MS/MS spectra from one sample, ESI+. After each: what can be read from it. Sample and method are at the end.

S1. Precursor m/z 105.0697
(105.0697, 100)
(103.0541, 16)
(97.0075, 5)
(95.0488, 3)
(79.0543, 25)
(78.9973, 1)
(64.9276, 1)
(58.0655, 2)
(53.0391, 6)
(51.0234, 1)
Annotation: The ion is C8H9+. Retention time: 4.1 min.
Annotated peaks: 53.0391 C4H5+ (C4H4 lost); 79.0543 C6H7+ (C2H2 lost); 105.0697 C8H9+ (precursor)

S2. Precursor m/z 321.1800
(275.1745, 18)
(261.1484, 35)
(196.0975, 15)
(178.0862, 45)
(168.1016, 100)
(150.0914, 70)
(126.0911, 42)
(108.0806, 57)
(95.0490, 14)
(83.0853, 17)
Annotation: Likely formula C17H24N2O4 ([M+H]+, ion C17H25N2O4+). Retention time: 3.7 min.
Annotated peaks: 83.0853 C6H11+; 95.0490 C6H7O+; 108.0806 C7H10N+; 126.0911 C7H12NO+ (C10H13NO3 lost); 150.0914 C9H12NO+ (C8H13NO3 lost); 168.1016 C9H14NO2+ (C8H11NO2 lost); 178.0862 C10H12NO2+ (C7H13NO2 lost); 196.0975 C10H14NO3+ (C7H11NO lost); 261.1484 C16H21O3+ (CH4N2O lost); 275.1745 C16H23N2O2+ (CH2O2 lost)

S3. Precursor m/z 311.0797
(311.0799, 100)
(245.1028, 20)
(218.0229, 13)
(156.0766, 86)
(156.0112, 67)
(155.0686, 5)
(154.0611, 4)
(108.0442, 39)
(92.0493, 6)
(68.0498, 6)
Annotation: Sulfadimethoxine, C12H14N4O4S, [M+H]+, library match (level 2). SMILES c1(OC)nc(NS(=O)(=O)c2ccc(N)cc2)cc(OC)n1. Retention time: 3.6 min.
Annotated peaks: 92.0493 C6H6N+ (piece *c1ccc(N)cc1); 108.0442 C6H6NO+; 154.0611 C6H8N3O2+ (piece *Nc1cc(OC)nc(OC)n1); 156.0112 C6H6NO2S+ (piece *S(=O)(=O)c1ccc(N)cc1); 156.0766 C6H10N3O2+ (piece *Nc1cc(OC)nc(OC)n1); 218.0229 C6H8N3O4S+ (piece *S(=O)(=O)Nc1cc(OC)nc(OC)n1); 245.1028 C12H13N4O2+ (H2O2S lost); 311.0799 C12H15N4O4S+ (precursor)

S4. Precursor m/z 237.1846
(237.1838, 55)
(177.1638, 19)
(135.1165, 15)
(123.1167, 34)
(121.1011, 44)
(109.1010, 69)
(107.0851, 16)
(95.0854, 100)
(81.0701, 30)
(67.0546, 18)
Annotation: Likely formula C15H24O2 ([M+H]+, ion C15H25O2+). Retention time: 3.5 min.
Annotated peaks: 67.0546 C5H7+ (C10H18O2 lost); 81.0701 C6H9+ (C9H16O2 lost); 95.0854 C7H11+ (C8H14O2 lost); 107.0851 C8H11+ (C7H14O2 lost); 109.1010 C8H13+ (C7H12O2 lost); 121.1011 C9H13+ (C6H12O2 lost); 123.1167 C9H15+ (C6H10O2 lost); 135.1165 C10H15+ (C5H10O2 lost); 177.1638 C13H21+ (C2H4O2 lost); 237.1838 C15H25O2+ (precursor)

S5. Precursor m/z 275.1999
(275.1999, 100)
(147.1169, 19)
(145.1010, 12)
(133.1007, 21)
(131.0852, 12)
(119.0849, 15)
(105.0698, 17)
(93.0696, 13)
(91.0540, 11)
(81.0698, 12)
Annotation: The ion is C18H27O2+. Retention time: 3.7 min.
Annotated peaks: 81.0698 C6H9+ (C12H18O2 lost); 91.0540 C7H7+ (C11H20O2 lost); 93.0696 C7H9+ (C11H18O2 lost); 105.0698 C8H9+ (C10H18O2 lost); 119.0849 C9H11+ (C9H16O2 lost); 131.0852 C10H11+ (C8H16O2 lost); 133.1007 C10H13+ (C8H14O2 lost); 145.1010 C11H13+ (C7H14O2 lost); 147.1169 C11H15+ (C7H12O2 lost); 275.1999 C18H27O2+ (precursor)

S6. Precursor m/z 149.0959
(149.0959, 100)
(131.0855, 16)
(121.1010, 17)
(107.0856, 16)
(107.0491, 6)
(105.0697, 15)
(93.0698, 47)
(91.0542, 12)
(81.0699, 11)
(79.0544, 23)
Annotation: The ion is C10H13O+. Retention time: 3.7 min.
Annotated peaks: 79.0544 C6H7+ (C4H6O lost); 81.0699 C6H9+ (C4H4O lost); 91.0542 C7H7+ (C3H6O lost); 93.0698 C7H9+ (C3H4O lost); 105.0697 C8H9+ (C2H4O lost); 107.0491 C7H7O+ (C3H6 lost); 107.0856 C8H11+ (C2H2O lost); 121.1010 C9H13+ (CO lost); 131.0855 C10H11+ (H2O lost); 149.0959 C10H13O+ (precursor)

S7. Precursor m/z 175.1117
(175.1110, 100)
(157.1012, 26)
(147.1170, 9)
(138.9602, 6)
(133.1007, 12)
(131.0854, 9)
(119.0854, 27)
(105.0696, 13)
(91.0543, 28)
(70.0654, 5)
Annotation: Precursor ion composition C12H15O+; no structure assigned. Retention time: 4.0 min.
Annotated peaks: 91.0543 C7H7+ (C5H8O lost); 105.0696 C8H9+ (C4H6O lost); 119.0854 C9H11+ (C3H4O lost); 131.0854 C10H11+ (C2H4O lost); 133.1007 C10H13+ (C2H2O lost); 147.1170 C11H15+ (CO lost); 157.1012 C12H13+ (H2O lost); 175.1110 C12H15O+ (precursor)

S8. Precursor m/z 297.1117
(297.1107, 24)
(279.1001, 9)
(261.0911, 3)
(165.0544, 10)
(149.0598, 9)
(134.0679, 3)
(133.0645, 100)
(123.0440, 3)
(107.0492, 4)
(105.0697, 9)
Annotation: Level 3: related to the [M+H-H2O]+ ion of Enterolactone, O=C1OCC(Cc2cccc(O)c2)C1Cc1cccc(O)c1, with +O (+15.9949 Da). Ion formula C18H17O4+. Reads as an extra oxygen (hydroxylated or oxidized form). The formula is firmer than the structure. Retention time: 3.6 min.
Annotated peaks: 105.0697 C8H9+ (C10H8O4 lost); 107.0492 C7H7O+ (C11H10O3 lost); 123.0440 C7H7O2+ (C11H10O2 lost); 133.0645 C9H9O+ (C9H8O3 lost); 149.0598 C9H9O2+ (C9H8O2 lost); 165.0544 C9H9O3+ (C9H8O lost); 261.0911 C18H13O2+ (2 H2O lost); 297.1107 C18H17O4+ (precursor)

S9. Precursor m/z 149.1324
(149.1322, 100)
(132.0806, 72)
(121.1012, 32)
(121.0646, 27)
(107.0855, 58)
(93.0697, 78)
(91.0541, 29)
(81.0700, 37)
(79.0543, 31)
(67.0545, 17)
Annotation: The ion is C11H17+. Retention time: 3.8 min.
Annotated peaks: 67.0545 C5H7+ (C6H10 lost); 79.0543 C6H7+ (C5H10 lost); 81.0700 C6H9+ (C5H8 lost); 91.0541 C7H7+ (C4H10 lost); 93.0697 C7H9+ (C4H8 lost); 107.0855 C8H11+ (C3H6 lost); 121.1012 C9H13+ (C2H4 lost); 149.1322 C11H17+ (precursor)

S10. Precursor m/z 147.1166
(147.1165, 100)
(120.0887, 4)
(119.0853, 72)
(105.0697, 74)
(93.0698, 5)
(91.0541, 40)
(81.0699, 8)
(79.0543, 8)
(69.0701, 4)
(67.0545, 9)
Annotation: The ion is C11H15+. May be an in-source fragment. Retention time: 4.0 min.
Annotated peaks: 67.0545 C5H7+ (C6H8 lost); 69.0701 C5H9+ (C6H6 lost); 79.0543 C6H7+ (C5H8 lost); 81.0699 C6H9+ (C5H6 lost); 91.0541 C7H7+ (C4H8 lost); 93.0698 C7H9+ (C4H6 lost); 105.0697 C8H9+ (C3H6 lost); 119.0853 C9H11+ (C2H4 lost); 147.1165 C11H15+ (precursor)

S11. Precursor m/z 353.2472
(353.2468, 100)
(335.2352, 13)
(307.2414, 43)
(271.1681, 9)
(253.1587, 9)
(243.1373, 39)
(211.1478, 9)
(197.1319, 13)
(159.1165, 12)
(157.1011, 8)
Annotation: The ion is C24H33O2+. Class: Steroids and steroid derivatives. Retention time: 4.1 min.
Annotated peaks: 157.1011 C12H13+ (C12H20O2 lost); 159.1165 C12H15+ (C12H18O2 lost); 197.1319 C15H17+ (C9H16O2 lost); 211.1478 C16H19+ (C8H14O2 lost); 243.1373 C16H19O2+ (C8H14 lost); 253.1587 C18H21O+ (C6H12O lost); 271.1681 C18H23O2+ (C6H10 lost); 307.2414 C23H31+ (CH2O2 lost); 353.2468 C24H33O2+ (precursor)

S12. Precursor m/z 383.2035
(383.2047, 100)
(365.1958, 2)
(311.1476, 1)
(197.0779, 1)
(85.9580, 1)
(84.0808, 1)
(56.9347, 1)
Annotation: Unassigned. Retention time: 3.5 min.

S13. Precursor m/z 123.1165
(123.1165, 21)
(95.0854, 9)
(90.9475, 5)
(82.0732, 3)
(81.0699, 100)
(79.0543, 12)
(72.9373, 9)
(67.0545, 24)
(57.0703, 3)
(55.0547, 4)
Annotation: The ion is C9H15+. May be an in-source fragment. Retention time: 4.0 min.
Annotated peaks: 67.0545 C5H7+ (C4H8 lost); 79.0543 C6H7+ (C3H8 lost); 81.0699 C6H9+ (C3H6 lost); 95.0854 C7H11+ (C2H4 lost); 123.1165 C9H15+ (precursor)

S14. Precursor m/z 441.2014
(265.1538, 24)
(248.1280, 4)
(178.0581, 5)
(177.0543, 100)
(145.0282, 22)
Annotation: Level 2: Diferuloyl putrescine | C24H28N2O6 | [M+H]+ | COc1cc(C=CC(=O)NCCCCNC(=O)C=Cc2ccc(O)c(OC)c2)ccc1O. Retention time: 3.8 min.
Annotated peaks: 145.0282 C9H5O2+; 177.0543 C10H9O3+ feruloyl acylium; 248.1280 C14H18NO3+ (piece *CCCCNC(=O)C=Cc1ccc(O)c(OC)c1); 265.1538 C14H21N2O3+ (piece *NCCCCNC(=O)C=Cc1ccc(O)c(OC)c1)

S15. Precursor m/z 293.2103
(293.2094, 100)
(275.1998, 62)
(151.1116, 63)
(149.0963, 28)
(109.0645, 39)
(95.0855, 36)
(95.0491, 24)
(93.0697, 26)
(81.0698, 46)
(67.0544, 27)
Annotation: The ion is C18H29O3+. Class: Fatty Acyls. Retention time: 3.7 min.
Annotated peaks: 67.0544 C5H7+; 81.0698 C6H9+; 93.0697 C7H9+; 95.0491 C6H7O+ (C12H22O2 lost); 95.0855 C7H11+ (C11H18O3 lost); 109.0645 C7H9O+ (C11H20O2 lost); 149.0963 C10H13O+ (C8H16O2 lost); 151.1116 C10H15O+ (C8H14O2 lost); 275.1998 C18H27O2+ (H2O lost); 293.2094 C18H29O3+ (precursor)

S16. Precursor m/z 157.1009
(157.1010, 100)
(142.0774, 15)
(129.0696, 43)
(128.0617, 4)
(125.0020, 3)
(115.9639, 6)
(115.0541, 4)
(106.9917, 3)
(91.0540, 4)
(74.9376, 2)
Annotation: The ion is C12H13+. May be an in-source fragment. Retention time: 4.0 min.
Annotated peaks: 91.0540 C7H7+ (C5H6 lost); 115.0541 C9H7+ (C3H6 lost); 129.0696 C10H9+ (C2H4 lost); 142.0774 C11H10+•; 157.1010 C12H13+ (precursor)

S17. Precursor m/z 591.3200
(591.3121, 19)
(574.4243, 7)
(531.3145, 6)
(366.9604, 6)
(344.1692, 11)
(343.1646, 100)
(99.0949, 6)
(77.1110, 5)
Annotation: No confident match or formula. Retention time: 3.8 min.

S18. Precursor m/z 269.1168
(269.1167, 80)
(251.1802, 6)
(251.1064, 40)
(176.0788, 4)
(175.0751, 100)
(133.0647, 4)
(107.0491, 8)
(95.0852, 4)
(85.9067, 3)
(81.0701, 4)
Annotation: The ion is C17H17O3+. Retention time: 4.1 min.
Annotated peaks: 95.0852 C7H11+ (C10H6O3 lost); 107.0491 C7H7O+ (C10H10O2 lost); 133.0647 C9H9O+ (C8H8O2 lost); 175.0751 C11H11O2+ (C6H6O lost); 251.1064 C17H15O2+ (H2O lost); 269.1167 C17H17O3+ (precursor)

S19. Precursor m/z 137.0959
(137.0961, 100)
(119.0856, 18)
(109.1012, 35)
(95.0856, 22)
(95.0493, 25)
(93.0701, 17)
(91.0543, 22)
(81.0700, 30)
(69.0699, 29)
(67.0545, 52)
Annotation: The ion is C9H13O+. Retention time: 3.5 min.
Annotated peaks: 67.0545 C5H7+ (C4H6O lost); 69.0699 C5H9+ (C4H4O lost); 81.0700 C6H9+ (C3H4O lost); 91.0543 C7H7+ (C2H6O lost); 93.0701 C7H9+ (C2H4O lost); 95.0493 C6H7O+ (C3H6 lost); 95.0856 C7H11+ (C2H2O lost); 109.1012 C8H13+ (CO lost); 119.0856 C9H11+ (H2O lost); 137.0961 C9H13O+ (precursor)

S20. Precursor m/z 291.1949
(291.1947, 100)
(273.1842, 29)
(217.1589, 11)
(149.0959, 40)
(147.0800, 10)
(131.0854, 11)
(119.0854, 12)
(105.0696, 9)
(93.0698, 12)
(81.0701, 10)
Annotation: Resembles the [M+H-H2O]+ spectrum of FA 18:4;O (m/z 275.2006); the precursor differs by +O. Ion formula C18H27O3+. The link is tentative. Retention time: 3.7 min.
Annotated peaks: 81.0701 C6H9+; 93.0698 C7H9+ (C11H18O3 lost); 105.0696 C8H9+ (C10H18O3 lost); 119.0854 C9H11+ (C9H16O3 lost); 131.0854 C10H11+ (C8H16O3 lost); 147.0800 C10H11O+ (C8H16O2 lost); 149.0959 C10H13O+ (C8H14O2 lost); 273.1842 C18H25O2+ (H2O lost); 291.1947 C18H27O3+ (precursor)

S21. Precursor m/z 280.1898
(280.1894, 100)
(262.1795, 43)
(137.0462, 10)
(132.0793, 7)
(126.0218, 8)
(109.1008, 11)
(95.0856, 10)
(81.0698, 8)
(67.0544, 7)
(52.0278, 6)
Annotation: The ion is C16H26NO3+. Retention time: 3.5 min.
Chance of each structure for C16H25NO3 [M+H]+: CC1CC2CC(=O)C3CCCN4CCC(O)C2(O)C34C1 0.07; CC1CC2CC34C(O)CCCN3CCCC2(O)C(=O)C14 0.04; Pyreudione E, CCCCCCCC(O)=C1C(=O)C2CCCCN2C1=O 0.03; not listed 0.86
Annotated peaks: 67.0544 C5H7+; 81.0698 C6H9+ (C10H17NO3 lost); 95.0856 C7H11+ (C9H15NO3 lost); 109.1008 C8H13+ (C8H13NO3 lost); 137.0462 C7H7NO2+•; 262.1795 C16H24NO2+ (H2O lost); 280.1894 C16H26NO3+ (precursor)

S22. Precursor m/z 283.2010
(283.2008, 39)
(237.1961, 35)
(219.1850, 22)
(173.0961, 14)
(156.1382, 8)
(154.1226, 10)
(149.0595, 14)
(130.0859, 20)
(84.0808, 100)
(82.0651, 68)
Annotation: The ion is C15H27N2O3+. Class: Carboxylic acids and derivatives. Retention time: 3.6 min.
Annotated peaks: 82.0651 C5H8N+; 84.0808 C5H10N+ (C10H17NO3 lost); 130.0859 C6H12NO2+ (C9H15NO lost); 149.0595 C9H9O2+ (C6H18N2O lost); 154.1226 C9H16NO+ (C6H11NO2 lost); 156.1382 C9H18NO+ (C6H9NO2 lost); 173.0961 C12H13O+ (C3H14N2O2 lost); 219.1850 C14H23N2+ (CH2O2 + H2O lost); 237.1961 C14H25N2O+ (CH2O2 lost); 283.2008 C15H27N2O3+ (precursor)

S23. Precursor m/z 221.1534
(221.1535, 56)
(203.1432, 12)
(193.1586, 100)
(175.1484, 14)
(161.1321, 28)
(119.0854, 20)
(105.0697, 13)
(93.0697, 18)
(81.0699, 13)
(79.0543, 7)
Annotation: The ion is C14H21O2+. Retention time: 3.7 min.
Annotated peaks: 79.0543 C6H7+ (C8H14O2 lost); 81.0699 C6H9+ (C8H12O2 lost); 93.0697 C7H9+ (C7H12O2 lost); 105.0697 C8H9+ (C6H12O2 lost); 119.0854 C9H11+ (C5H10O2 lost); 161.1321 C12H17+ (C2H4O2 lost); 175.1484 C13H19+ (CH2O2 lost); 193.1586 C13H21O+ (CO lost); 203.1432 C14H19O+ (H2O lost); 221.1535 C14H21O2+ (precursor)

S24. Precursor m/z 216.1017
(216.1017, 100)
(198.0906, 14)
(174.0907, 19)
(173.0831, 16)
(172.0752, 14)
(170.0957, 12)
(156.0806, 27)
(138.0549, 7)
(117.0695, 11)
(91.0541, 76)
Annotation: The ion is C13H14NO2+. Retention time: 3.5 min.
Annotated peaks: 91.0541 C7H7+ (C6H7NO2 lost); 117.0695 C9H9+ (C4H5NO2 lost); 138.0549 C7H8NO2+ (C6H6 lost); 156.0806 C11H10N+ (C2H4O2 lost); 170.0957 C12H12N+ (CH2O2 lost); 172.0752 C11H10NO+ (C2H4O lost); 173.0831 C11H11NO+•; 174.0907 C11H12NO+ (C2H2O lost); 198.0906 C13H12NO+ (H2O lost); 216.1017 C13H14NO2+ (precursor)

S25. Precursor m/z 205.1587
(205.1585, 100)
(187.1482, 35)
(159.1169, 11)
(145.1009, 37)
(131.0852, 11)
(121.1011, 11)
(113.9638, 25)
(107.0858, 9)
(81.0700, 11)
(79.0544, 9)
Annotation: The ion is C14H21O+. Retention time: 3.6 min.
Annotated peaks: 79.0544 C6H7+ (C8H14O lost); 81.0700 C6H9+ (C8H12O lost); 107.0858 C8H11+ (C6H10O lost); 121.1011 C9H13+ (C5H8O lost); 131.0852 C10H11+ (C4H10O lost); 145.1009 C11H13+ (C3H8O lost); 159.1169 C12H15+ (C2H6O lost); 187.1482 C14H19+ (H2O lost); 205.1585 C14H21O+ (precursor)

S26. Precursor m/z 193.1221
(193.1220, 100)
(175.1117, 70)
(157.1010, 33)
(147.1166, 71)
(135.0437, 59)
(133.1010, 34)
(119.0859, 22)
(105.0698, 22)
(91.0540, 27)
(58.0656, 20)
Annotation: The ion is C12H17O2+. Retention time: 4.0 min.
Annotated peaks: 91.0540 C7H7+ (C5H10O2 lost); 105.0698 C8H9+ (C4H8O2 lost); 119.0859 C9H11+ (C3H6O2 lost); 133.1010 C10H13+ (C2H4O2 lost); 135.0437 C8H7O2+ (C4H10 lost); 147.1166 C11H15+ (CH2O2 lost); 157.1010 C12H13+ (2 H2O lost); 175.1117 C12H15O+ (H2O lost); 193.1220 C12H17O2+ (precursor)

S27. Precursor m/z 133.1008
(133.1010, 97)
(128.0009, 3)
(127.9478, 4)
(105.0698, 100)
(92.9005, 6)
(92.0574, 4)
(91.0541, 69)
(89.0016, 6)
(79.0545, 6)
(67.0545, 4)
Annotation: The ion is C10H13+. Retention time: 4.1 min.
Annotated peaks: 67.0545 C5H7+ (C5H6 lost); 79.0545 C6H7+ (C4H6 lost); 91.0541 C7H7+ (C3H6 lost); 105.0698 C8H9+ (C2H4 lost); 133.1010 C10H13+ (precursor)

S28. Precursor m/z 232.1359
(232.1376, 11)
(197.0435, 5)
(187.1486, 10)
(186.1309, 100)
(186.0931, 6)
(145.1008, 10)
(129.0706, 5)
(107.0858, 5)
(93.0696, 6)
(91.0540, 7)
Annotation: Likely formula C11H21NO2S ([M+H]+, ion C11H22NO2S+). Class: Carboxylic acids and derivatives. Retention time: 3.6 min.
Chance of each structure for C11H21NO2S [M+H]+: 2-heptyl-1,3-thiazolidine-4-carboxylic acid, CCCCCCCC1NC(C(=O)O)CS1 0.35; 2-hexyl-1,3-thiazinane-4-carboxylic acid, CCCCCCC1NC(C(=O)O)CCS1 0.03; not listed 0.62
Annotated peaks: 91.0540 C7H7+ (C4H15NO2S lost); 93.0696 C7H9+ (C4H13NO2S lost); 107.0858 C8H11+ (C3H11NO2S lost); 145.1008 C11H13+ (H9NO2S lost); 186.1309 C10H20NS+ (CH2O2 lost); 232.1376 C11H22NO2S+ (precursor)

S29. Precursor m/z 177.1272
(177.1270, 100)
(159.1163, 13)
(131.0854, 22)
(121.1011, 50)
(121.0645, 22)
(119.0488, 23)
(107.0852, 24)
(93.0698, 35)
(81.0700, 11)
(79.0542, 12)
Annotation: The ion is C12H17O+. Retention time: 3.5 min.
Annotated peaks: 79.0542 C6H7+ (C6H10O lost); 81.0700 C6H9+ (C6H8O lost); 93.0698 C7H9+ (C5H8O lost); 107.0852 C8H11+ (C4H6O lost); 119.0488 C8H7O+ (C4H10 lost); 121.0645 C8H9O+ (C4H8 lost); 121.1011 C9H13+ (C3H4O lost); 131.0854 C10H11+ (C2H6O lost); 159.1163 C12H15+ (H2O lost); 177.1270 C12H17O+ (precursor)

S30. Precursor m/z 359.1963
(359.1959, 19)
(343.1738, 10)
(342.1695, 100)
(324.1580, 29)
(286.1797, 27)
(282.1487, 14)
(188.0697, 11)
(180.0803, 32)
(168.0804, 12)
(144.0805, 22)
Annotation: Likely formula C20H26N2O4 ([M+H]+, ion C20H27N2O4+). Retention time: 3.5 min.
Chance of each structure for C20H26N2O4 [M+H]+: O=C(O)CCCCCCCC1NC(C(=O)O)Cc2c1[nH]c1ccccc21 (in silico) 0.17; not listed 0.83
Annotated peaks: 144.0805 C10H10N+; 168.0804 C12H10N+ (C8H17NO4 lost); 180.0803 C13H10N+ (C7H17NO4 lost); 188.0697 C11H10NO2+ (C9H17NO2 lost); 282.1487 C18H20NO2+ (C2H7NO2 lost); 286.1797 C18H24NO2+ (C2H3NO2 lost); 324.1580 C20H22NO3+ (H2O + NH3 lost); 342.1695 C20H24NO4+ (NH3 lost); 359.1959 C20H27N2O4+ (precursor)

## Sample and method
Species: Mus musculus
Instrument: Q Exactive
Sample: strain: C57BL/6N; method: C18 reverse phase, positive mode, Q Exactive; extract: methanol-water (1:1); sleep: ad libitum; treatment: BBS (control); time: post stress; latitude and longitude as deposited: 42.06 N, 87.67 W; material: stool
Project: ONR Primary - Stool
Repository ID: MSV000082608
